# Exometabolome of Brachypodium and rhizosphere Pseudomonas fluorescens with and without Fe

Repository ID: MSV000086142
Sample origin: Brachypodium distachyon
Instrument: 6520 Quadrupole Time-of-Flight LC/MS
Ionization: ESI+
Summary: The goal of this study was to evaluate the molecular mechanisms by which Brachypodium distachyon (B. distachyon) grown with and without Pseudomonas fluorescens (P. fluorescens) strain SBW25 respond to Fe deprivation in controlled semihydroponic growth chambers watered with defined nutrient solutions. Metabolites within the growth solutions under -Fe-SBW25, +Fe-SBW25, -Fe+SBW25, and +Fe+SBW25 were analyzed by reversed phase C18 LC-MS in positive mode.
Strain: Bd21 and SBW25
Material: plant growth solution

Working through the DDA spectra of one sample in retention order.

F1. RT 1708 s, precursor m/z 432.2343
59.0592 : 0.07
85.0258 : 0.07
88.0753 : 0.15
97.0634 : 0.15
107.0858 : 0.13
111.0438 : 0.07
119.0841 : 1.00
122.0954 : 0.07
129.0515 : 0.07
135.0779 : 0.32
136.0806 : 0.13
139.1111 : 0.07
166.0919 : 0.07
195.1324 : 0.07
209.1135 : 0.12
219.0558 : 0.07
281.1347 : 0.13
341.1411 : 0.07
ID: Composition C24H34NO6+; not identified further. Estimated probability 0.96.
Assigned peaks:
  m/z 88.0753 C4H10NO+
  m/z 97.0634 C6H9O+
  m/z 111.0438 C6H7O2+
  m/z 119.0841 C9H11+
  m/z 122.0954 C8H12N+
  m/z 139.1111 C9H15O+
  m/z 281.1347 C15H21O5+

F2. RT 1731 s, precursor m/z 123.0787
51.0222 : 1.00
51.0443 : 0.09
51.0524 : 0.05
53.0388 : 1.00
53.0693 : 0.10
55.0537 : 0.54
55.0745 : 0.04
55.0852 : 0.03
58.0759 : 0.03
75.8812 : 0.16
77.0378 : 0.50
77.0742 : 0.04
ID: C8H11O+; most likely C8H10O as [M+H]+. No structure assigned. Estimated probability 0.91.
Assigned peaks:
  m/z 51.0222 C4H3+
  m/z 53.0388 C4H5+
  m/z 55.0537 C4H7+
  m/z 77.0378 C6H5+

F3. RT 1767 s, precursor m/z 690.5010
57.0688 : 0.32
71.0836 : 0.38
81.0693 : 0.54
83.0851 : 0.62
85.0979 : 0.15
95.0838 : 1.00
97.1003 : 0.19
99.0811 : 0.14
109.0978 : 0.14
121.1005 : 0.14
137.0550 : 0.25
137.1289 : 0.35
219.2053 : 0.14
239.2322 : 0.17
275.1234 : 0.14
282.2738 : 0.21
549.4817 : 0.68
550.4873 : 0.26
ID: Level 3: PE 32:1 | C37H72NO8P | [M+H]+.
Assigned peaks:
  m/z 57.0688 C4H9+
  m/z 81.0693 C6H9+
  m/z 83.0851 C6H11+
  m/z 95.0838 C7H11+
  m/z 97.1003 C7H13+
  m/z 121.1005 C9H13+
  m/z 275.1234 C9H24O7P+
  m/z 549.4817 C35H65O4+

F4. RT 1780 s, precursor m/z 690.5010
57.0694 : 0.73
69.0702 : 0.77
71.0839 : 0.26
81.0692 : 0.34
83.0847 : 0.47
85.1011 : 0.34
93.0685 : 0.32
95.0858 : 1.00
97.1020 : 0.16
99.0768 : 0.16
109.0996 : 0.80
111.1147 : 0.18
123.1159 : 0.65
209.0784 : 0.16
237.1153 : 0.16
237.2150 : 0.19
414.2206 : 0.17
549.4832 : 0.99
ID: Fragments are those of a phosphatidylethanolamine. Mass fits PE 32:1, C37H72NO8P, as [M+H]+.
Assigned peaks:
  m/z 57.0694 C4H9+
  m/z 69.0702 C5H9+
  m/z 71.0839 C5H11+
  m/z 81.0692 C6H9+
  m/z 83.0847 C6H11+
  m/z 85.1011 C6H13+
  m/z 93.0685 C7H9+
  m/z 109.0996 C8H13+
  m/z 123.1159 C9H15+
  m/z 209.0784 C11H13O4+
  m/z 414.2206 C17H37NO8P+
  m/z 549.4832 C35H65O4+

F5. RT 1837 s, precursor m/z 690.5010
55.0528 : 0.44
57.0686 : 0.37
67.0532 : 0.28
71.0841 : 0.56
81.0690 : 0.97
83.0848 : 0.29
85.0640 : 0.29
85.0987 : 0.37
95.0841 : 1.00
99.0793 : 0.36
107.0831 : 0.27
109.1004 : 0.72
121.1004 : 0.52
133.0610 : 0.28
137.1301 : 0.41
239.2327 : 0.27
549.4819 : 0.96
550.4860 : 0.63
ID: Lipid: PE 32:1 (C37H72NO8P, [M+H]+). Only the total of carbons and double bonds is known.
Assigned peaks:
  m/z 55.0528 C4H7+
  m/z 57.0686 C4H9+
  m/z 67.0532 C5H7+
  m/z 71.0841 C5H11+
  m/z 81.0690 C6H9+
  m/z 83.0848 C6H11+
  m/z 85.0640 C5H9O+
  m/z 95.0841 C7H11+
  m/z 99.0793 C6H11O+
  m/z 109.1004 C8H13+
  m/z 121.1004 C9H13+
  m/z 549.4819 C35H65O4+
